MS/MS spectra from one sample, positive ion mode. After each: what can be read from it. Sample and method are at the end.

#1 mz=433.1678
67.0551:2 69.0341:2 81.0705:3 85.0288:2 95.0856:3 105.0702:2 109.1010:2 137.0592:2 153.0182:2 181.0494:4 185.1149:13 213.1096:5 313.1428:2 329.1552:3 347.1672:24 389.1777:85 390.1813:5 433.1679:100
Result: Ion C17H30NaO11+, likely [M+Na]+ of C17H30O11; structure open. CE 27.5.
Fragment ions: 433.1679 C17H30NaO11+ precursor | 389.1777 C16H30NaO9+ loss of CO2 | 347.1672 C14H28NaO8+ loss of C3H2O3 | 213.1096 C9H18NaO4+ | 185.1149 C8H18NaO3+ | 181.0494 C9H9O4+

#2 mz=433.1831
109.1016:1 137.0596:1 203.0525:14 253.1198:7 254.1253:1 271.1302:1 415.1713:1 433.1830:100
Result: The ion is C21H30NaO8+. CE 27.5.
Possible structures for C21H30O8 [M+Na]+ (probability): 0.11 Cc1cc2c(c(C)c1CCO)C(=O)C(C)(C)C2OC1C(O)C(O)OC(CO)C1O | 0.89 other
Fragment ions: 433.1830 C21H30NaO8+ precursor | 271.1302 C15H20NaO3+ | 253.1198 C15H18NaO2+ | 203.0525 C6H12NaO6+ | 137.0596 C8H9O2+ | 109.1016 C8H13+

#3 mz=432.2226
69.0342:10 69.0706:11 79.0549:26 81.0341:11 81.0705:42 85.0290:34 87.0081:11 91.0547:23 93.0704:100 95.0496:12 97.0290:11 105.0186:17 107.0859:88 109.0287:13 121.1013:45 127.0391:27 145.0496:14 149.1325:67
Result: Ion C20H34NO9+, likely [M+NH4]+ of C20H30O9; structure open. CE 27.5.
Fragment ions: 149.1325 C11H17+ | 145.0496 C6H9O4+ | 127.0391 C6H7O3+ | 121.1013 C9H13+ | 109.0287 C6H5O2+ | 107.0859 C8H11+ | 105.0186 C3H5O4+ | 97.0290 C5H5O2+ | 95.0496 C6H7O+ | 93.0704 C7H9+ | 91.0547 C7H7+ | 87.0081 C3H3O3+ | 85.0290 C4H5O2+ | 81.0705 C6H9+ | 81.0341 C5H5O+ | 79.0549 C6H7+ | 69.0706 C5H9+ | 69.0342 C4H5O+

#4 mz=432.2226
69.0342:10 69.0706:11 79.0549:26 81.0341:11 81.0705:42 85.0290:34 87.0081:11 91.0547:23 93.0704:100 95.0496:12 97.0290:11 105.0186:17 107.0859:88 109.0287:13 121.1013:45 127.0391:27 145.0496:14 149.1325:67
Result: Ion C20H34NO9+, likely [M+NH4]+ of C20H30O9; structure open. CE 27.5.
Fragment ions: 149.1325 C11H17+ | 145.0496 C6H9O4+ | 127.0391 C6H7O3+ | 121.1013 C9H13+ | 109.0287 C6H5O2+ | 107.0859 C8H11+ | 105.0186 C3H5O4+ | 97.0290 C5H5O2+ | 95.0496 C6H7O+ | 93.0704 C7H9+ | 91.0547 C7H7+ | 87.0081 C3H3O3+ | 85.0290 C4H5O2+ | 81.0705 C6H9+ | 81.0341 C5H5O+ | 79.0549 C6H7+ | 69.0706 C5H9+ | 69.0342 C4H5O+

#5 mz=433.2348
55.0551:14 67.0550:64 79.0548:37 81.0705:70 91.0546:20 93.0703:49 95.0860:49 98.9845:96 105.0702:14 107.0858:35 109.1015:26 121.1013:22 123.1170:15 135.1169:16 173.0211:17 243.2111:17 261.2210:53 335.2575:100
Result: Ion C21H38O7P+, likely [M+H]+ of C21H37O7P; structure open. CE 27.5.
Fragment ions: 335.2575 C21H35O3+ loss of H3PO4 | 261.2210 C18H29O+ | 243.2111 C18H27+ | 173.0211 C3H10O6P+ | 135.1169 C10H15+ | 123.1170 C9H15+ | 121.1013 C9H13+ | 109.1015 C8H13+ | 107.0858 C8H11+ | 105.0702 C8H9+ | 98.9845 H4O4P+ | 95.0860 C7H11+ | 93.0703 C7H9+ | 91.0546 C7H7+ | 81.0705 C6H9+ | 79.0548 C6H7+ | 67.0550 C5H7+ | 55.0551 C4H7+

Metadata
Study organism: Stachyurus yunnanensis
MS platform: Q Exactive
Title: Reference metabolome of Stachyurus yunnanensis, several tissues, redundant spectra removed
